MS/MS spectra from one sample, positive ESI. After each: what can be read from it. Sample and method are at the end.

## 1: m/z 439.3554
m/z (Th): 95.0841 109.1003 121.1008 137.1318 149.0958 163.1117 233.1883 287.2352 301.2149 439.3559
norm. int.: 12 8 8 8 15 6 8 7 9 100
assignment: - [C8H13+] [C9H13+] [C10H17+] [C10H13O+] [C11H15O+] [C16H25O+] [C20H31O+] [C20H29O2+] [C30H47O2+ (precursor)]
Result: Ion C30H47O2+, likely [M+H]+ of C30H46O2; structure open. Retention time: 9.6 min.

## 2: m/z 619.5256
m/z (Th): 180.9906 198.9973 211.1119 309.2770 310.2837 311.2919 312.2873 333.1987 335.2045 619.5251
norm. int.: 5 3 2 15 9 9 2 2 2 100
assignment: - - - - - [C20H39O2+] - - - [C37H72NaO5+ (precursor)]
Result: Ion C37H72NaO5+, likely [M+Na]+ of C37H72O5; structure open. Another ion of the same compound would help confirm this. Retention time: 12.3 min.

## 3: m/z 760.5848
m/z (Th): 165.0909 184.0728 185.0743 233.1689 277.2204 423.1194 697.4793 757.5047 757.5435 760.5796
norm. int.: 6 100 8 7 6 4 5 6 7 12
assignment: [C10H13O2+] [C5H15NO4P+] - - - - - - - [C42H83NO8P+ (precursor)]
Result: Fragments are those of a phosphatidylcholine. Mass fits PC 34:1, C42H82NO8P, as [M+H]+. Sum composition; the individual chains are not resolved. Retention time: 9.9 min.

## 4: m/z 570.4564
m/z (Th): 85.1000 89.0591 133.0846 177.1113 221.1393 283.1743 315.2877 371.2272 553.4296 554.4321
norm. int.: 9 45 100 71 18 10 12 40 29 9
assignment: [C6H13+] [C4H9O2+] [C6H13O3+] [C8H17O4+] [C13H19NO2+•] [C12H27O7+] - [C16H35O9+] [C29H61O9+ (NH3 lost)] -
Result: Ion C29H64NO9+, likely [M+NH4]+ of C29H60O9; structure open. Retention time: 7.5 min.
Candidates for C29H60O9 [M+NH4]+, with the chance of each: CCCCCCCCCCCCCOCCOCCOCCOCCOCCOCCOCCOCCO: 0.33; CC(C)CCCCCCCCCCOCCOCCOCCOCCOCCOCCOCCOCCO: 0.07; none of these: 0.60

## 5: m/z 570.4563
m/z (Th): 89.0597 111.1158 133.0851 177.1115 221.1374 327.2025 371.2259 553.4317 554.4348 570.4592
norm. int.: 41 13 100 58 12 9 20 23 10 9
assignment: [C4H9O2+] [C8H15+] [C6H13O3+] [C8H17O4+] [C10H21O5+] - [C16H35O9+] [C29H61O9+ (NH3 lost)] - [C29H64NO9+ (precursor)]
Result: Ion C29H64NO9+, likely [M+NH4]+ of C29H60O9; structure open. Class: Organooxygen compounds. Retention time: 7.5 min.
Candidates for C29H60O9 [M+NH4]+, with the chance of each: CCCCCCCCCCCCCOCCOCCOCCOCCOCCOCCOCCOCCO: 0.33; CC(C)CCCCCCCCCCOCCOCCOCCOCCOCCOCCOCCOCCO: 0.07; none of these: 0.60

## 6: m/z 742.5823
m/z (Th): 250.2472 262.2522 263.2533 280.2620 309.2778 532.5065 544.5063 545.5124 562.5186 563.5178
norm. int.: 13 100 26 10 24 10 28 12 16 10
assignment: - [C18H32N+] - [C18H34NO+] [C20H37O2+] [C35H66NO2+] [C36H66NO2+] - [C36H68NO3+] [C40H67O+]
Result: Ion C42H80NO9+, likely [M+H]+ of C42H79NO9; structure open. Class: Sphingolipids. Retention time: 10.9 min.

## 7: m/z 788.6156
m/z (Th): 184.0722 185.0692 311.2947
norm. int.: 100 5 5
assignment: [C5H15NO4P+] - [C20H39O2+]
Result: [M+H]+ of PC 36:1, C44H86NO8P (rule-based lipid annotation). Retention time: 9.3 min.

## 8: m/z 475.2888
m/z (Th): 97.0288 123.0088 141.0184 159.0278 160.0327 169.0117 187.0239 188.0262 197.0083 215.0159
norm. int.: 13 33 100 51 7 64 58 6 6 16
assignment: [C5H5O2+] - [C6H5O4+] [C6H7O5+] - [C7H5O5+] [C7H7O6+] - [C8H5O6+] -
Result: Ion C24H43O9+, likely [M+H]+ of C24H42O9; structure open. Retention time: 8.0 min.
Candidates for C24H42O9 [M+H]+, with the chance of each: CCCCOC(=O)CC(C(=O)OCCCC)C(C(=O)OCCCC)C(O)C(=O)OCCCC (in silico): 0.12; none of these: 0.88

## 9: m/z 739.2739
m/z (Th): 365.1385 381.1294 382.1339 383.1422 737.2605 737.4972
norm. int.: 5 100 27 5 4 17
assignment: [C22H21O5+] [C20H22NaO6+] - [C29H19O+] - -
Result: The ion is C40H44NaO12+. Retention time: 6.2 min.

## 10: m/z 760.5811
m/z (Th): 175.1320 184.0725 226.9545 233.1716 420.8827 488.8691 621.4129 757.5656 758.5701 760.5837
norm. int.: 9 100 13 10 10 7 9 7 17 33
assignment: [C9H19O3+] [C5H15NO4P+] - - - - - - - [C42H83NO8P+ (precursor)]
Result: Level 3: PC 34:1 | C42H82NO8P | [M+H]+. Retention time: 13.2 min.

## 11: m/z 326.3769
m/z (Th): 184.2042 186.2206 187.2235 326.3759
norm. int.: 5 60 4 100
assignment: - [C12H28N+] - [C22H48N+ (precursor)]
Result: [M]+ of C22H48N: Didecyl-dimethylammonium, CCCCCCCCCC[N+](C)(C)CCCCCCCCCC, or an isomer much like it. Class: Organonitrogen compounds. Retention time: 7.7 min.
Candidates for C22H48N [M]+, with the chance of each: Didecyl-dimethylammonium, CCCCCCCCCC[N+](C)(C)CCCCCCCCCC: 0.96; none of these: 0.04

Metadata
Organism or sample type: Homo sapiens
Instrument: maXis
Study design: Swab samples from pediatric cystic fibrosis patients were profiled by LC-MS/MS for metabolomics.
Clinical group: pediatric cystic fibrosis
Method: maXis LC-MS/MS
Project: Pediatric CF samples
MassIVE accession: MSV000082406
